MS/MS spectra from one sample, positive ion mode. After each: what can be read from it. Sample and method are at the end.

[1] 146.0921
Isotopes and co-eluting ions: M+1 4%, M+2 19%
146.0922: I = 100 C5H12N3O2+ precursor
129.0658: I = 4 C5H9N2O2+ loss of NH3
128.0818: I = 10 C5H10N3O+ loss of H2O
127.0391: I = 4
111.0554: I = 5 C5H7N2O+ loss of H2O + NH3
104.0708: I = 16 C4H10NO2+ loss of CH2N2
100.0218: I = 7
99.0443: I = 18
87.0444: I = 44 C4H7O2+ loss of CH5N3
86.0604: I = 30 C4H8NO+ loss of CH4N2O
85.0288: I = 5
84.0812: I = 5
71.0497: I = 5
60.0563: I = 11
Assignment: [M+H]+ of C5H11N3O2. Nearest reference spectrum 4-guanidinobutanoic acid, N=C(N)NCCCC(=O)O; the fit is partial, so an isomer is as likely. Belongs to Organic acids and derivatives > Carboxylic acids and derivatives. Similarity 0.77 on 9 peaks. Elutes at 123 s. Energy setting: 30.

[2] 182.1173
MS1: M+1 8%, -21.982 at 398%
182.1174: I = 100 C10H16NO2+ precursor
168.0886: I = 1
165.0546: I = 2
164.0704: I = 2
159.9690: I = 3
141.9584: I = 2
139.0865: I = 5
137.0457: I = 3
136.0755: I = 5 C8H10NO+ loss of C2H6O
131.9741: I = 5
123.0440: I = 2 C7H7O2+ loss of C3H9N
113.9638: I = 6
84.0812: I = 25 C5H10N+ loss of C5H6O2
72.9377: I = 2
Assignment: The ion is C10H16NO2+. (p = 0.99). Elutes at 123 s. Energy setting: 30.

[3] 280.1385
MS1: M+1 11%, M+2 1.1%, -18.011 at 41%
263.1319: I = 4
262.1282: I = 44 C11H20NO6+ loss of H2O
244.1177: I = 36 C11H18NO5+ loss of 2 H2O
234.1334: I = 8 C10H20NO5+ loss of CH2O2
216.1228: I = 40 C10H18NO4+ loss of CH2O2 + H2O
198.1122: I = 6 C10H16NO3+ loss of CH6O4
150.0267: I = 16
149.0232: I = 100 C8H5O3+
130.0862: I = 12 C6H12NO2+
127.0391: I = 5 C6H7O3+
118.0863: I = 19 C5H12NO2+
84.0813: I = 3
72.0813: I = 11 C4H10N+
57.0706: I = 29 C4H9+
Assignment: Likely formula C11H21NO7 ([M+H]+, ion C11H22NO7+). Class: Carboxylic acids and derivatives. (p = 0.98). Elutes at 125 s. Energy setting: 30.

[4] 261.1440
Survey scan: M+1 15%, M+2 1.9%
261.1440: I = 100 C11H21N2O5+ precursor
244.1176: I = 74 C11H18NO5+ loss of NH3
216.1227: I = 91 C10H18NO4+ loss of CH3NO
215.1387: I = 12 C10H19N2O3+ loss of CH2O2
202.0708: I = 32 C8H12NO5+ loss of C3H9N
198.1123: I = 27 C10H16NO3+ loss of CH5NO2
184.0602: I = 19 C8H10NO4+ loss of C3H11NO
130.0862: I = 33 C6H12NO2+
127.0393: I = 12 C6H7O3+
118.0863: I = 34 C5H12NO2+
97.0287: I = 11 C5H5O2+
84.0812: I = 23 C5H10N+
72.0813: I = 36 C4H10N+
60.0815: I = 22 C3H10N+
Assignment: The ion is C11H21N2O5+. (p = 0.96). Elutes at 123 s. Energy setting: 30.

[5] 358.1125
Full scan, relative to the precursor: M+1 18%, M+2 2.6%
183.0845: I = 5
182.0811: I = 78 C9H12NO3+
166.0576: I = 6
165.0544: I = 100 C9H9O3+
159.0286: I = 8 C6H7O5+
147.0438: I = 6 C9H7O2+
141.0181: I = 20 C6H5O4+
136.0756: I = 69 C8H10NO+
131.0338: I = 9 C5H7O4+
123.0440: I = 9 C7H7O2+
119.0490: I = 4 C8H7O+
113.0234: I = 13 C5H5O3+
85.0288: I = 15 C4H5O2+
73.0289: I = 6 C3H5O2+
Assignment: The ion is C15H20NO9+. Class: Carboxylic acids and derivatives. (p = 1.00). Elutes at 123 s. Energy setting: 30.

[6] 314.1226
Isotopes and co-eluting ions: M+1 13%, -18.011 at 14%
296.1127: I = 45 C14H18NO6+ loss of H2O
278.1020: I = 71 C14H16NO5+ loss of 2 H2O
251.1100: I = 8
250.1073: I = 100 C13H16NO4+ loss of CH2O2 + H2O
165.0545: I = 35 C9H9O3+
154.0494: I = 10 C7H8NO3+
148.0754: I = 7 C9H10NO+
136.0757: I = 20 C8H10NO+
114.0553: I = 25 C5H8NO2+
107.0493: I = 8 C7H7O+
95.0859: I = 8 C7H11+
85.1015: I = 18 C6H13+
71.0861: I = 31 C5H11+
57.0706: I = 21 C4H9+
Assignment: Likely formula C14H19NO7 ([M+H]+, ion C14H20NO7+). Class: Carboxylic acids and derivatives. (p = 0.98). Elutes at 140 s. Energy setting: 30.
Chance of each structure for C14H19NO7 [M+H]+: O=C(O)C(Cc1ccc(O)cc1)NCC1(O)OCC(O)C1O (in silico) (0.08); O=C(O)C(Cc1ccc(O)cc1)NCC(=O)C(O)C(O)CO (in silico) (0.04); something else (0.88)

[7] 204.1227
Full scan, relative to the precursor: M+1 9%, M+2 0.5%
204.1228: I = 49 C9H18NO4+ precursor
145.0494: I = 21 C6H9O4+ loss of C3H9N
144.1017: I = 5 C7H14NO2+ loss of C2H4O2
85.0288: I = 100 C4H5O2+
60.0815: I = 20 C3H10N+
Assignment: The ion is C9H18NO4+. Class: Carboxylic acids and derivatives. (p = 1.00). Elutes at 124 s. Energy setting: 30.

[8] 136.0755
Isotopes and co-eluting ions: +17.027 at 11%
136.0756: I = 71 C8H10NO+ precursor
119.0493: I = 56 C8H7O+ loss of NH3
119.0354: I = 24
110.0350: I = 19
94.0398: I = 21
91.0544: I = 100 C7H7+ loss of CH3NO
90.9482: I = 13
88.9063: I = 12
52.0830: I = 9
Assignment: The ion is C8H10NO+. (p = 1.00). Elutes at 126 s. Energy setting: 30.

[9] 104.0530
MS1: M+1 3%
87.0445: I = 3
61.0113: I = 100 C2H5S+ loss of C2H5N
60.0815: I = 9 C3H10N+ loss of CS
58.0659: I = 30 C3H8N+ loss of CH2S
56.0502: I = 47 C3H6N+ loss of CH4S
Assignment: The ion is C4H10NS+. May be an in-source fragment. (p = 1.00). Elutes at 126 s. Energy setting: 30.

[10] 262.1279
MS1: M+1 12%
262.1262: I = 45 C11H20NO6+ precursor
244.1177: I = 76 C11H18NO5+ loss of H2O
216.1228: I = 100 C10H18NO4+ loss of CH2O2
198.1125: I = 27 C10H16NO3+ loss of CH2O2 + H2O
161.0682: I = 11
148.0060: I = 19
130.0862: I = 30 C6H12NO2+
127.0392: I = 13 C6H7O3+
118.0864: I = 35 C5H12NO2+
97.0286: I = 12 C5H5O2+
85.0288: I = 14 C4H5O2+
84.0812: I = 23 C5H10N+
72.0813: I = 43 C4H10N+
60.0815: I = 17 C3H10N+
Assignment: The ion is C11H20NO6+. Class: Carboxylic acids and derivatives. (p = 1.00). Elutes at 125 s. Energy setting: 30.

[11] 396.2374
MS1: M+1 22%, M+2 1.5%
167.0336: I = 4
150.0265: I = 4
149.0232: I = 87 C8H5O3+
119.0899: I = 3
118.0863: I = 100 C5H12NO2+
72.0813: I = 83 C4H10N+
57.0706: I = 27 C4H9+
55.0550: I = 3
Assignment: Level 4: C21H34NO6+. Elutes at 122 s. Energy setting: 30.

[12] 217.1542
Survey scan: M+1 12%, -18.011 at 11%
217.1546: I = 62 C10H21N2O3+ precursor
158.0810: I = 100 C7H12NO3+ loss of C3H9N
154.0861: I = 4 C8H12NO2+ loss of C2H9NO
140.0703: I = 4
130.0863: I = 6 C6H12NO2+ loss of C4H9NO
129.1022: I = 9 C6H13N2O+ loss of C4H8O2
116.0707: I = 10 C5H10NO2+
98.0604: I = 4
86.0969: I = 6 C5H12N+
85.0288: I = 8 C4H5O2+
84.0812: I = 24 C5H10N+
74.0606: I = 18 C3H8NO+
70.0657: I = 4 C4H8N+
60.0815: I = 16 C3H10N+
Assignment: The ion is C10H21N2O3+. (p = 0.99). Elutes at 124 s. Energy setting: 30.

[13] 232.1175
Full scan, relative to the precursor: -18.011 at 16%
187.1158: I = 5
186.1124: I = 100 C9H16NO3+ loss of CH2O2
174.1275: I = 9
168.1018: I = 18 C9H14NO2+ loss of CH2O2 + H2O
157.1221: I = 2
140.1068: I = 3
Assignment: Likely formula C10H17NO5 ([M+H]+, ion C10H18NO5+). Class: Carboxylic acids and derivatives. (p = 0.90). Elutes at 134 s. Energy setting: 30.

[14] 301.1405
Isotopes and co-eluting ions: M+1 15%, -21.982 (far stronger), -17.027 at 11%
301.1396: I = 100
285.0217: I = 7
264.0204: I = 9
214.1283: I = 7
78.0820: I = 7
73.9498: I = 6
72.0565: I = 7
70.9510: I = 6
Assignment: Unassigned. Elutes at 135 s. Energy setting: 30.

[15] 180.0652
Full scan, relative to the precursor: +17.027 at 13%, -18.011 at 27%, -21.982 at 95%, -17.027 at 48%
180.0652: I = 69 C9H10NO3+ precursor
162.0914: I = 9
162.0549: I = 11 C9H8NO2+ loss of H2O
157.9737: I = 11
155.9746: I = 10
152.0703: I = 100 C8H10NO2+ loss of CO
134.0599: I = 40 C8H8NO+ loss of CH2O2
129.9790: I = 22
121.0650: I = 11 C8H9O+ loss of CHNO2
111.9684: I = 20
109.0287: I = 13 C6H5O2+ loss of C3H5NO
108.0446: I = 91 C6H6NO+ loss of C3H4O2
106.0653: I = 10 C7H8N+ loss of C2H2O3
105.0337: I = 40 C7H5O+ loss of C2H5NO2
Assignment: Likely formula C9H9NO3 ([M+H]+, ion C9H10NO3+). (p = 0.75). Elutes at 140 s. Energy setting: 30.
Chance of each structure for C9H9NO3 [M+H]+: Hippuric acid, O=C(O)CNC(=O)c1ccccc1 (0.10); CC1C(=O)OCc2ccc(C=O)n21 (0.10); N-(3,4-dihydroxyphenyl)prop-2-enamide, C=CC(=O)Nc1ccc(O)c(O)c1 (0.04); something else (0.76)

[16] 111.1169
97.0098: I = 15
94.0291: I = 7
88.0235: I = 6
88.0046: I = 9
87.0044: I = 14
84.0812: I = 6
84.0448: I = 9
83.0608: I = 12
83.0496: I = 10
82.0656: I = 6
70.0657: I = 6
69.0705: I = 100 C5H9+ loss of C3H6
68.0501: I = 18
55.0550: I = 33 C4H7+ loss of C4H8
Assignment: The ion is C8H15+. (p = 0.92). Elutes at 138 s. Energy setting: 30.

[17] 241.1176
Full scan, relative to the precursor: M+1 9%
241.1177: I = 71 C11H17N2O4+ precursor
196.1075: I = 4
182.0808: I = 5 C9H12NO3+ loss of C2H5NO
182.0478: I = 8
178.0976: I = 4
155.0813: I = 71 C7H11N2O2+ loss of C4H6O2
137.0708: I = 21 C7H9N2O+
87.0444: I = 100 C4H7O2+
84.0809: I = 3
70.0656: I = 3
Assignment: Best ion formula, uncertain: C11H17N2O4+. (p = 0.60). Elutes at 122 s. Energy setting: 30.

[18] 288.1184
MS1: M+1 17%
230.1017: I = 3
224.1022: I = 14
184.0318: I = 10
183.0289: I = 47 C8H7O5+
175.1191: I = 3
173.0919: I = 18 C7H13N2O3+
173.0561: I = 8 C6H9N2O4+
145.0611: I = 11 C5H9N2O3+
131.0489: I = 4 C9H7O+
127.0503: I = 9 C5H7N2O2+
116.0707: I = 100 C5H10NO2+
113.9642: I = 3
110.0714: I = 4
70.0657: I = 36 C4H8N+
Assignment: Likely formula C11H17N3O6 ([M+H]+, ion C11H18N3O6+). (p = 0.95). Elutes at 129 s. Energy setting: 30.
Chance of each structure for C11H17N3O6 [M+H]+: Asp-Gly-Pro, NC(CC(=O)O)C(=O)NCC(=O)N1CCCC1C(=O)O (0.27); NC(CC(=O)NCC(=O)N1CCCC1C(=O)O)C(=O)O (in silico) (0.09); something else (0.64)

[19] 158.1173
158.1174: I = 100 C8H16NO2+ precursor
153.9556: I = 2
146.9611: I = 3
128.9505: I = 3
125.0026: I = 2
123.1167: I = 2
112.0759: I = 9 C6H10NO+ loss of C2H6O
102.0918: I = 2 C5H12NO+ loss of C3H4O
84.0813: I = 2 C5H10N+ loss of C3H6O2
84.0448: I = 2 C4H6NO+ loss of C4H10O
72.0813: I = 3 C4H10N+ loss of C4H6O2
70.0657: I = 3 C4H8N+ loss of C4H8O2
58.0658: I = 9 C3H8N+
55.9352: I = 2
Assignment: The ion is C8H16NO2+. (p = 0.97). Elutes at 125 s. Energy setting: 30.

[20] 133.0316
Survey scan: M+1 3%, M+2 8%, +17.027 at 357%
133.0316: I = 59 C5H9O2S+ precursor
105.0370: I = 6 C4H9OS+ loss of CO
105.0006: I = 6 C3H5O2S+ loss of C2H4
91.0215: I = 3
90.0552: I = 3
87.0266: I = 100 C4H7S+ loss of CH2O2
86.0968: I = 9
85.0288: I = 15 C4H5O2+ loss of CH4S
85.0111: I = 5 C4H5S+ loss of CH4O2
75.0268: I = 5 C3H7S+ loss of C2H2O2
74.9904: I = 4
61.0113: I = 51 C2H5S+ loss of C3H4O2
58.9957: I = 5 C2H3S+ loss of C3H6O2
57.0342: I = 5 C3H5O+ loss of C2H4OS
Assignment: The ion is C5H9O2S+. Class: Lactones. (p = 1.00). Elutes at 124 s. Energy setting: 30.

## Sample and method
Source: Mus musculus
Instrument: Thermo Q Exactive Orbitrap
Study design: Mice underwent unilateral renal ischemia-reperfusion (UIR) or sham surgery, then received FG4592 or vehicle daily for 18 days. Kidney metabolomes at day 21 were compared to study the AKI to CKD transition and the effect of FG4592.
Time: day 21 after surgery
Method: positive mode
Treatment: unilateral ischemia-reperfusion (UIR)
Strain: C57BL/6
Material: kidney
Study: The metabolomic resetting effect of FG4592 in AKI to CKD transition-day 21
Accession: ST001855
